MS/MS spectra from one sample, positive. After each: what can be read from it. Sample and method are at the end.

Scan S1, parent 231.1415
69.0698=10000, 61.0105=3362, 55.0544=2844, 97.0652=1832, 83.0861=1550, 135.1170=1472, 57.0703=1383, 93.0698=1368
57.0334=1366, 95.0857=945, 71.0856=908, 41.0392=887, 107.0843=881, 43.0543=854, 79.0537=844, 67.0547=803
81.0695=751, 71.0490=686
Ion formula C12H23O2S+; adduct and structure open.
Annotated peaks: m/z 135.1170 C10H15+ (C2H8O2S lost); m/z 97.0652 C6H9O+; m/z 95.0857 C7H11+; m/z 93.0698 C7H9+; m/z 83.0861 C6H11+; m/z 81.0695 C6H9+; m/z 79.0537 C6H7+; m/z 71.0856 C5H11+; m/z 71.0490 C4H7O+; m/z 69.0698 C5H9+; m/z 67.0547 C5H7+; m/z 61.0105 C2H5S+; m/z 57.0703 C4H9+; m/z 57.0334 C3H5O+; m/z 55.0544 C4H7+; m/z 43.0543 C3H7+; m/z 41.0392 C3H5+

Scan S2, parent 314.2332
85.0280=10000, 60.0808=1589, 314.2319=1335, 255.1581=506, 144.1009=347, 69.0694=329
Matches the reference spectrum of CAR 10:1: C17H32NO4, ion [M]+. Class: acylcarnitine. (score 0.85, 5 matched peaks).
Annotated peaks: m/z 314.2319 C17H32NO4+ precursor; m/z 255.1581 C14H23O4+ (C3H9N lost); m/z 85.0280 C4H5O2+; m/z 60.0808 C3H10N+

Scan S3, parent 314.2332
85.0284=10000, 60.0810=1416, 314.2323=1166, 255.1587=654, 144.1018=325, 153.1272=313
C17H32NO4, seen as [M]+: CAR 10:1. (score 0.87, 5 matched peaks).
Annotated peaks: m/z 314.2323 C17H32NO4+ precursor; m/z 255.1587 C14H23O4+ (C3H9N lost); m/z 153.1272 C10H17O+; m/z 85.0284 C4H5O2+; m/z 60.0810 C3H10N+

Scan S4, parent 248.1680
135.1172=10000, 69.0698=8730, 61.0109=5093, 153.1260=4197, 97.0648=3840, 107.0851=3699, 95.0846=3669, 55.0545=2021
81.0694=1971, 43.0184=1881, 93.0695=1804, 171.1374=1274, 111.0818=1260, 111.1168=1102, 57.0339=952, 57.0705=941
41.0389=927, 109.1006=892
Ion formula C12H26NO2S+; adduct and structure open. This ion alone may not settle the call.
Annotated peaks: m/z 171.1374 C10H19O2+ (C2H7NS lost); m/z 135.1172 C10H15+; m/z 111.1168 C8H15+; m/z 109.1006 C8H13+; m/z 107.0851 C8H11+; m/z 97.0648 C6H9O+; m/z 95.0846 C7H11+; m/z 93.0695 C7H9+; m/z 81.0694 C6H9+; m/z 69.0698 C5H9+; m/z 61.0109 C2H5S+; m/z 57.0705 C4H9+; m/z 57.0339 C3H5O+; m/z 55.0545 C4H7+; m/z 43.0184 C2H3O+; m/z 41.0389 C3H5+

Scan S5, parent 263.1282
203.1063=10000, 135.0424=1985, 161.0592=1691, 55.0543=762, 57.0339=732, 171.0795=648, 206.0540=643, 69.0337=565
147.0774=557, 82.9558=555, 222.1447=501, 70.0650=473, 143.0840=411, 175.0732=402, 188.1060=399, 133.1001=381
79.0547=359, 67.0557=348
Ion formula C15H19O4+; adduct and structure open.
Annotated peaks: m/z 203.1063 C13H15O2+ (C2H4O2 lost); m/z 171.0795 C12H11O+ (C3H8O3 lost); m/z 161.0592 C10H9O2+; m/z 69.0337 C4H5O+; m/z 57.0339 C3H5O+; m/z 55.0543 C4H7+

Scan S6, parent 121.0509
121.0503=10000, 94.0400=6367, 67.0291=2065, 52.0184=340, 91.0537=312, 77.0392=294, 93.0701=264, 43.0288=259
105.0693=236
C5H4N4, seen as [M+H]+. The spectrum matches Purine, c1ncc2nc[nH]c2n1 (MSI level 2). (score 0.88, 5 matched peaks).
Annotated peaks: m/z 121.0503 C5H5N4+ precursor; m/z 94.0400 C4H4N3+ (HCN lost); m/z 67.0291 C3H3N2+ (C2H2N2 lost); m/z 52.0184 C3H2N+ (C2H3N3 lost)

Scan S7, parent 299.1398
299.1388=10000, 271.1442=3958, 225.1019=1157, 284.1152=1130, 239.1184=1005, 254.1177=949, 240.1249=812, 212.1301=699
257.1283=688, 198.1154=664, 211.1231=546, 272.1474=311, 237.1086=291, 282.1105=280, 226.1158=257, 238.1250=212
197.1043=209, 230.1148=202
Ion C17H19N2O3+; neutral C17H18N2O3, RDBE 10; structure open.
Annotated peaks: m/z 299.1388 C17H19N2O3+ precursor; m/z 284.1152 C16H16N2O3+•; m/z 271.1442 C16H19N2O2+ (CO lost); m/z 257.1283 C15H17N2O2+ (C2H2O lost); m/z 254.1177 C16H16NO2+ (CH3NO lost); m/z 240.1249 C15H16N2O+•; m/z 239.1184 C15H15N2O+ (C2H4O2 lost); m/z 225.1019 C14H13N2O+ (C3H6O2 lost); m/z 212.1301 C14H16N2+•; m/z 211.1231 C14H15N2+ (C3H4O3 lost); m/z 198.1154 C13H14N2+•

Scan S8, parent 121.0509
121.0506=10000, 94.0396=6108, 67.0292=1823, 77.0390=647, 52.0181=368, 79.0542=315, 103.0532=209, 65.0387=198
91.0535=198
[M+H]+ of Purine (C5H4N4); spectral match. c1ncc2nc[nH]c2n1. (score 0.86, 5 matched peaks).
Annotated peaks: m/z 121.0506 C5H5N4+ precursor; m/z 94.0396 C4H4N3+ (HCN lost); m/z 67.0292 C3H3N2+ (C2H2N2 lost); m/z 52.0181 C3H2N+ (C2H3N3 lost)

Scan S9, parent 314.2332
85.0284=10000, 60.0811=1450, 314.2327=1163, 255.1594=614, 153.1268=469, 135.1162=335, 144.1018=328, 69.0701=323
[M]+ of CAR 10:1, C17H32NO4; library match, given at the level the spectrum supports. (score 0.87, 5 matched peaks).
Annotated peaks: m/z 314.2327 C17H32NO4+ precursor; m/z 255.1594 C14H23O4+ (C3H9N lost); m/z 153.1268 C10H17O+; m/z 135.1162 C10H15+; m/z 85.0284 C4H5O2+; m/z 60.0811 C3H10N+

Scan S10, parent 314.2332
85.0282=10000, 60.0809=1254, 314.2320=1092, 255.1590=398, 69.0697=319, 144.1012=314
Fragments are those of a acylcarnitine. Mass fits CAR 10:1, C17H31NO4, as [M+H]+.
Annotated peaks: m/z 314.2320 C17H32NO4+ precursor; m/z 85.0282 C4H5O2+; m/z 60.0809 C3H10N+

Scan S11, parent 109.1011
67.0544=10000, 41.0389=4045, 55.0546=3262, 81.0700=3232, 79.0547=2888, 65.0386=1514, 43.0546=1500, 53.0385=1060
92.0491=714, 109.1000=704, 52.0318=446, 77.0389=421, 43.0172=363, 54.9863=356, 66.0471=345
Ion formula C8H13+; adduct and structure open.
Annotated peaks: m/z 109.1000 C8H13+ precursor; m/z 81.0700 C6H9+ (C2H4 lost); m/z 79.0547 C6H7+ (C2H6 lost); m/z 67.0544 C5H7+ (C3H6 lost); m/z 65.0386 C5H5+ (C3H8 lost); m/z 55.0546 C4H7+ (C4H6 lost); m/z 53.0385 C4H5+ (C4H8 lost); m/z 43.0546 C3H7+ (C5H6 lost); m/z 41.0389 C3H5+ (C5H8 lost)

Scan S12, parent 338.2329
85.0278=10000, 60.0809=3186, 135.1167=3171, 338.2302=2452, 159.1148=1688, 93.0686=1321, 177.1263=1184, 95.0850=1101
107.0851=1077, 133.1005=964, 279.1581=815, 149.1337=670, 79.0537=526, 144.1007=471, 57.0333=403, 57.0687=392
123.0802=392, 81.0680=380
Fragments are those of a acylcarnitine. Mass fits CAR 12:3, C19H31NO4, as [M+H]+.
Annotated peaks: m/z 338.2302 C19H32NO4+ precursor; m/z 279.1581 C16H23O4+ (C3H9N lost); m/z 177.1263 C12H17O+; m/z 144.1007 C7H14NO2+; m/z 135.1167 C10H15+; m/z 133.1005 C10H13+; m/z 107.0851 C8H11+; m/z 95.0850 C7H11+; m/z 85.0278 C4H5O2+; m/z 79.0537 C6H7+; m/z 60.0809 C3H10N+; m/z 57.0333 C3H5O+

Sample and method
Sample origin: Homo sapiens
MS platform: 6545 Q-TOF LC/MS
Study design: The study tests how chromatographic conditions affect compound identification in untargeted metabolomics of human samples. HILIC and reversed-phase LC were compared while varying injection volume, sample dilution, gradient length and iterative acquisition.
Dose: 40 uL injection
Data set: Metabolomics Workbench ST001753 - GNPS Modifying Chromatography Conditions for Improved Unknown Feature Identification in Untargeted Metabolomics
